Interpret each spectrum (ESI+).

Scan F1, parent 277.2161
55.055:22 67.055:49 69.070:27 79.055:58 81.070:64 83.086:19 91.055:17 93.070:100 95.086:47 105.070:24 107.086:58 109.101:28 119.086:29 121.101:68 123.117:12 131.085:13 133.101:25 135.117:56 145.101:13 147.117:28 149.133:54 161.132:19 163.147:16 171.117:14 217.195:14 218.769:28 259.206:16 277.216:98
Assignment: Ion formula C18H29O2+; adduct and structure open. Confidence 1.00. Observed at 5.4 min.
Peak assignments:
- 55.055 C4H7+
- 67.055 C5H7+
- 69.070 C5H9+
- 79.055 C6H7+
- 81.070 C6H9+
- 83.086 C6H11+
- 91.055 C7H7+
- 93.070 C7H9+
- 95.086 C7H11+
- 105.070 C8H9+
- 107.086 C8H11+
- 109.101 C8H13+
- 119.086 C9H11+
- 121.101 C9H13+
- 123.117 C9H15+
- 131.085 C10H11+
- 133.101 C10H13+
- 135.117 C10H15+
- 145.101 C11H13+
- 147.117 C11H15+
- 149.133 C11H17+
- 161.132 C12H17+
- 217.195 C16H25+
- 259.206 C18H27O+
- 277.216 C18H29O2+ (precursor)

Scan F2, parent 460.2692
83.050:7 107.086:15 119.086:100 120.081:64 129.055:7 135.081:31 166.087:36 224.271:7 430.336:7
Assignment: Ion formula C26H38NO6+; adduct and structure open. Confidence 0.96. Observed at 5.3 min.
Peak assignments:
- 83.050 C5H7O+
- 107.086 C8H11+
- 119.086 C9H11+
- 120.081 C8H10N+
- 129.055 C6H9O3+
- 135.081 C9H11O+
- 166.087 C9H12NO2+

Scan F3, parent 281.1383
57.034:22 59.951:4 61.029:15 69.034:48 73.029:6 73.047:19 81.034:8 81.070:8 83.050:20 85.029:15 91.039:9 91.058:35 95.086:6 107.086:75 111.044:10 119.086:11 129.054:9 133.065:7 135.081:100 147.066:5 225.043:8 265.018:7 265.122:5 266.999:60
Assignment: Ion formula C15H21O5+; adduct and structure open. Confidence 0.99. Observed at 5.2 min.
Peak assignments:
- 57.034 C3H5O+
- 61.029 C2H5O2+
- 69.034 C4H5O+
- 73.029 C3H5O2+
- 81.034 C5H5O+
- 81.070 C6H9+
- 83.050 C5H7O+
- 85.029 C4H5O2+
- 91.039 C3H7O3+
- 95.086 C7H11+
- 107.086 C8H11+
- 111.044 C6H7O2+
- 119.086 C9H11+
- 129.054 C6H9O3+
- 133.065 C9H9O+
- 135.081 C9H11O+
- 147.066 C6H11O4+
Structure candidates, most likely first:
- Cc1ccc(C2OC(CO)C(O)C(C(O)CO)O2)cc1C as [M+H-H2O]+, p=8%
- Cc1ccc(C2OCC3OCC(O)C(O)C3O2)cc1C as [M+H]+ (in silico), p=4%
- other, p=88%

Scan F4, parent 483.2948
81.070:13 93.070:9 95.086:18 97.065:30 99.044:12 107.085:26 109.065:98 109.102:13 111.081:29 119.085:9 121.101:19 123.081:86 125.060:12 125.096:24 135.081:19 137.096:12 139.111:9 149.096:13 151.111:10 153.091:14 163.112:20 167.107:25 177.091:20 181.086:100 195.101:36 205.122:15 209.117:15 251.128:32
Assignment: Ion formula C26H43O8+; adduct and structure open. Confidence 0.94. Observed at 5.4 min.
Peak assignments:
- 81.070 C6H9+
- 93.070 C7H9+
- 95.086 C7H11+
- 97.065 C6H9O+
- 99.044 C5H7O2+
- 107.085 C8H11+
- 109.065 C7H9O+
- 109.102 C8H13+
- 111.081 C7H11O+
- 119.085 C9H11+
- 121.101 C9H13+
- 123.081 C8H11O+
- 125.060 C7H9O2+
- 125.096 C8H13O+
- 135.081 C9H11O+
- 137.096 C9H13O+
- 139.111 C9H15O+
- 149.096 C10H13O+
- 151.111 C10H15O+
- 153.091 C9H13O2+
- 163.112 C11H15O+
- 167.107 C10H15O2+
- 177.091 C11H13O2+
- 181.086 C10H13O3+
- 195.101 C11H15O3+
- 205.122 C13H17O2+
- 209.117 C12H17O3+
- 251.128 C14H19O4+

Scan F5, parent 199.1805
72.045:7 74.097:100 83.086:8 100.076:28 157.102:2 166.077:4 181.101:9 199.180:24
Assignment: Likely formula C11H22N2O ([M+H]+, ion C11H23N2O+). Class: Organic carbonic acids and derivatives. Confidence 0.95. Observed at 5.3 min.
Peak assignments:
- 72.045 C3H6NO+
- 74.097 C4H12N+
- 83.086 C6H11+
- 100.076 C5H10NO+
- 199.180 C11H23N2O+ (precursor)
Structure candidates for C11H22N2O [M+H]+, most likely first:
- 3-cyclohexyl-1,1-diethylurea, CCN(CC)C(=O)NC1CCCCC1, p=20%
- other, p=80%

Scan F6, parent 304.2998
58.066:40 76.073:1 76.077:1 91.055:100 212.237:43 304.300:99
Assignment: Benzododecinium, CCCCCCCCCCCC[N+](C)(C)Cc1ccccc1 or a close isomer (C21H38N, [M]+). Class: Benzene and substituted derivatives. Confidence 0.97. Observed at 5.3 min.
Peak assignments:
- 58.066 C3H8N+
- 91.055 C7H7+
- 212.237 C14H30N+
- 304.300 C21H38N+ (precursor)
Structure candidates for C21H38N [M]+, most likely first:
- Benzododecinium, CCCCCCCCCCCC[N+](C)(C)Cc1ccccc1, p=97%
- other, p=3%

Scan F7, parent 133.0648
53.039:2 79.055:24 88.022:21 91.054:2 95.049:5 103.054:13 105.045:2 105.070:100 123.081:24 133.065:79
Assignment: Ion formula C9H9O+; adduct and structure open. Class: Benzene and substituted derivatives. Confidence 1.00. Observed at 5.1 min.
Peak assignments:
- 79.055 C6H7+
- 95.049 C6H7O+
- 103.054 C8H7+
- 105.070 C8H9+
- 133.065 C9H9O+ (precursor)

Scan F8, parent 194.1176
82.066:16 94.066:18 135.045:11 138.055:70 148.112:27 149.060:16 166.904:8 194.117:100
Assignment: Likely formula C11H15NO2 ([M+H]+, ion C11H16NO2+). Confidence 0.93. Observed at 5.3 min.
Peak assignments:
- 82.066 C5H8N+
- 94.066 C6H8N+
- 135.045 C8H7O2+
- 138.055 C7H8NO2+
- 148.112 C10H14N+
- 149.060 C9H9O2+
- 194.117 C11H16NO2+ (precursor)

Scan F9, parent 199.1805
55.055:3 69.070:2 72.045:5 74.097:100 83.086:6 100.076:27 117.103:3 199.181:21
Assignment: Likely formula C11H22N2O ([M+H]+, ion C11H23N2O+). Confidence 0.96. Observed at 5.2 min.
Peak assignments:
- 72.045 C3H6NO+
- 74.097 C4H12N+
- 83.086 C6H11+
- 100.076 C5H10NO+
- 199.181 C11H23N2O+ (precursor)
Structure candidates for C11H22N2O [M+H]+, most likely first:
- 3-cyclohexyl-1,1-diethylurea, CCN(CC)C(=O)NC1CCCCC1, p=20%
- other, p=80%

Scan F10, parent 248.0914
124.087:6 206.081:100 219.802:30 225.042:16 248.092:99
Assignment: Ion formula C13H14NO4+; adduct and structure open. Possibly formed in the source. Confidence 0.96. Observed at 5.3 min.
Peak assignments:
- 206.081 C11H12NO3+
- 248.092 C13H14NO4+ (precursor)

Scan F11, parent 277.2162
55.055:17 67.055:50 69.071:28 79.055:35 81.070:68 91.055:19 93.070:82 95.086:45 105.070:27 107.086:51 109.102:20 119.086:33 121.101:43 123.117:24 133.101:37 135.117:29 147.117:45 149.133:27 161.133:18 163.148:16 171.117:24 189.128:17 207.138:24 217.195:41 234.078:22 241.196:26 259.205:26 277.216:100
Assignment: Ion formula C18H29O2+; adduct and structure open. Confidence 1.00. Observed at 5.5 min.
Peak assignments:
- 55.055 C4H7+
- 67.055 C5H7+
- 69.071 C5H9+
- 79.055 C6H7+
- 81.070 C6H9+
- 91.055 C7H7+
- 93.070 C7H9+
- 95.086 C7H11+
- 105.070 C8H9+
- 107.086 C8H11+
- 109.102 C8H13+
- 119.086 C9H11+
- 121.101 C9H13+
- 123.117 C9H15+
- 133.101 C10H13+
- 135.117 C10H15+
- 147.117 C11H15+
- 149.133 C11H17+
- 161.133 C12H17+
- 163.148 C12H19+
- 189.128 C13H17O+
- 207.138 C13H19O2+
- 217.195 C16H25+
- 241.196 C18H25+
- 259.205 C18H27O+
- 277.216 C18H29O2+ (precursor)

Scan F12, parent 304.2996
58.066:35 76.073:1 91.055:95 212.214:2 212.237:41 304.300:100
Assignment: Benzododecinium, CCCCCCCCCCCC[N+](C)(C)Cc1ccccc1 or a close isomer (C21H38N, [M]+). Class: Benzene and substituted derivatives. Confidence 0.97. Observed at 5.4 min.
Peak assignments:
- 58.066 C3H8N+
- 91.055 C7H7+
- 212.237 C14H30N+
- 304.300 C21H38N+ (precursor)
Structure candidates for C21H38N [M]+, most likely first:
- Benzododecinium, CCCCCCCCCCCC[N+](C)(C)Cc1ccccc1, p=97%
- other, p=3%

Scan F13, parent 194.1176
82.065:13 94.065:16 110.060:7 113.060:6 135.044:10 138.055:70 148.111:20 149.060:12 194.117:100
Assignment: Likely formula C11H15NO2 ([M+H]+, ion C11H16NO2+). Confidence 0.95. Observed at 5.1 min.
Peak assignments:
- 82.065 C5H8N+
- 94.065 C6H8N+
- 110.060 C6H8NO+
- 113.060 C6H9O2+
- 135.044 C8H7O2+
- 138.055 C7H8NO2+
- 149.060 C9H9O2+
- 194.117 C11H16NO2+ (precursor)

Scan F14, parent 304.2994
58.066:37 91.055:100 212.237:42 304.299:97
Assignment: Benzododecinium, CCCCCCCCCCCC[N+](C)(C)Cc1ccccc1 or a close isomer (C21H38N, [M]+). Class: Benzene and substituted derivatives. Confidence 0.97. Observed at 5.1 min.
Peak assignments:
- 58.066 C3H8N+
- 91.055 C7H7+
- 212.237 C14H30N+
- 304.299 C21H38N+ (precursor)
Structure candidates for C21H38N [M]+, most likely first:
- Benzododecinium, CCCCCCCCCCCC[N+](C)(C)Cc1ccccc1, p=97%
- other, p=3%

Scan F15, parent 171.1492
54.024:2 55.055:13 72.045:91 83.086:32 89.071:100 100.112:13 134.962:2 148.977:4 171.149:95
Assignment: Likely formula C9H18N2O ([M+H]+, ion C9H19N2O+). Confidence 0.90. Observed at 5.5 min.
Peak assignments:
- 55.055 C4H7+
- 72.045 C3H6NO+
- 83.086 C6H11+
- 89.071 C3H9N2O+
- 100.112 C6H14N+
- 171.149 C9H19N2O+ (precursor)
Structure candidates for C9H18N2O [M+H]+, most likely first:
- 3-Cyclohexyl-1,1-dimethylurea, CN(C)C(=O)NC1CCCCC1, p=28%
- other, p=72%

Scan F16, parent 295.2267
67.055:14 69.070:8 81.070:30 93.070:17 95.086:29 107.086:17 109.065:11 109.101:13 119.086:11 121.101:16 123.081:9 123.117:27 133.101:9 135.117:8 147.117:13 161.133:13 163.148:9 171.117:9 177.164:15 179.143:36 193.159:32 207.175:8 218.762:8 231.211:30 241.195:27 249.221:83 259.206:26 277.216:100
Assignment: Likely formula C18H30O3 ([M+H]+, ion C18H31O3+). Confidence 0.86. Observed at 5.5 min.
Peak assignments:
- 67.055 C5H7+
- 69.070 C5H9+
- 81.070 C6H9+
- 93.070 C7H9+
- 95.086 C7H11+
- 107.086 C8H11+
- 109.065 C7H9O+
- 109.101 C8H13+
- 119.086 C9H11+
- 121.101 C9H13+
- 123.081 C8H11O+
- 123.117 C9H15+
- 133.101 C10H13+
- 135.117 C10H15+
- 147.117 C11H15+
- 161.133 C12H17+
- 163.148 C12H19+
- 177.164 C13H21+
- 179.143 C12H19O+
- 193.159 C13H21O+
- 207.175 C14H23O+
- 231.211 C17H27+
- 241.195 C18H25+
- 249.221 C17H29O+
- 259.206 C18H27O+
- 277.216 C18H29O2+
Structure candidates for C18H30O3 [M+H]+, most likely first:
- 13-(3-oxocyclopenten-1-yl)tridecanoic acid, O=C(O)CCCCCCCCCCCCC1=CC(=O)CC1, p=8%
- CCCCCC1=C(CCCCCCCC(=O)O)CCC1=O (in silico), p=4%
- 8-((1R,5S)-2-oxo-5-pentylcyclopent-3-en-1-yl)octanoic acid, CCCCCC1C=CC(=O)C1CCCCCCCC(=O)O, p=4%
- other, p=84%

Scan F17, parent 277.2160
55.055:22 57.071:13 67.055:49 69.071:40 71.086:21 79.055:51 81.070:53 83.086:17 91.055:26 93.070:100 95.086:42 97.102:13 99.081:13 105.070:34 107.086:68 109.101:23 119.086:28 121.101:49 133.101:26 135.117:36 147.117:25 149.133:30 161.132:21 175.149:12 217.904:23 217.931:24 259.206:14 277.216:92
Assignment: Ion formula C18H29O2+; adduct and structure open. Confidence 1.00. Observed at 5.1 min.
Peak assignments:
- 55.055 C4H7+
- 57.071 C4H9+
- 67.055 C5H7+
- 69.071 C5H9+
- 71.086 C5H11+
- 79.055 C6H7+
- 81.070 C6H9+
- 83.086 C6H11+
- 91.055 C7H7+
- 93.070 C7H9+
- 95.086 C7H11+
- 97.102 C7H13+
- 99.081 C6H11O+
- 105.070 C8H9+
- 107.086 C8H11+
- 109.101 C8H13+
- 119.086 C9H11+
- 121.101 C9H13+
- 133.101 C10H13+
- 135.117 C10H15+
- 147.117 C11H15+
- 149.133 C11H17+
- 161.132 C12H17+
- 175.149 C13H19+
- 259.206 C18H27O+
- 277.216 C18H29O2+ (precursor)

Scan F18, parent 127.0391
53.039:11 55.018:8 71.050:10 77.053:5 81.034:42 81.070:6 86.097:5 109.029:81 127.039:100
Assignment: Ion formula C6H7O3+; adduct and structure open. Confidence 1.00. Observed at 5.2 min.
Peak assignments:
- 53.039 C4H5+
- 55.018 C3H3O+
- 71.050 C4H7O+
- 81.034 C5H5O+
- 109.029 C6H5O2+
- 127.039 C6H7O3+ (precursor)

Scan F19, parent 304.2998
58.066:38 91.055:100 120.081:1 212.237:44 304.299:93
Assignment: Benzododecinium, CCCCCCCCCCCC[N+](C)(C)Cc1ccccc1 or a close isomer (C21H38N, [M]+). Confidence 0.97. Observed at 5.2 min.
Peak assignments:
- 58.066 C3H8N+
- 91.055 C7H7+
- 212.237 C14H30N+
- 304.299 C21H38N+ (precursor)
Structure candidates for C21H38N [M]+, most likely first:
- Benzododecinium, CCCCCCCCCCCC[N+](C)(C)Cc1ccccc1, p=97%
- other, p=3%

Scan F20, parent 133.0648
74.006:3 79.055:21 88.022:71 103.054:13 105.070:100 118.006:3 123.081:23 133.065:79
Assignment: Ion formula C9H9O+; adduct and structure open. Confidence 1.00. Observed at 5.4 min.
Peak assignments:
- 79.055 C6H7+
- 103.054 C8H7+
- 105.070 C8H9+
- 133.065 C9H9O+ (precursor)

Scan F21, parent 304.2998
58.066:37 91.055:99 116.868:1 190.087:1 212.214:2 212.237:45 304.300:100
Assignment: Benzododecinium, CCCCCCCCCCCC[N+](C)(C)Cc1ccccc1 or a close isomer (C21H38N, [M]+). Class: Benzene and substituted derivatives. Confidence 0.97. Observed at 5.5 min.
Peak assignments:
- 58.066 C3H8N+
- 91.055 C7H7+
- 212.237 C14H30N+
- 304.300 C21H38N+ (precursor)
Structure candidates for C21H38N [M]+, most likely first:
- Benzododecinium, CCCCCCCCCCCC[N+](C)(C)Cc1ccccc1, p=97%
- other, p=3%

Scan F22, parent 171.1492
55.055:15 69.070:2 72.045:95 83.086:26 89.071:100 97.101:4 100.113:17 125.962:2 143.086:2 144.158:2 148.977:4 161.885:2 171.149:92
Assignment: Likely formula C9H18N2O ([M+H]+, ion C9H19N2O+). Confidence 0.89. Observed at 5.2 min.
Peak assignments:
- 55.055 C4H7+
- 72.045 C3H6NO+
- 83.086 C6H11+
- 89.071 C3H9N2O+
- 100.113 C6H14N+
- 171.149 C9H19N2O+ (precursor)
Structure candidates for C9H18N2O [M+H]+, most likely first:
- 3-Cyclohexyl-1,1-dimethylurea, CN(C)C(=O)NC1CCCCC1, p=28%
- other, p=72%

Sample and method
The study covers: Botrytis cinerea, Bacillus subtilis
Acquired on: Q Exactive HF
Method: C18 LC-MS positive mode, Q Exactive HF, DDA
Data set: Botrytis-Bacillus - Interaction
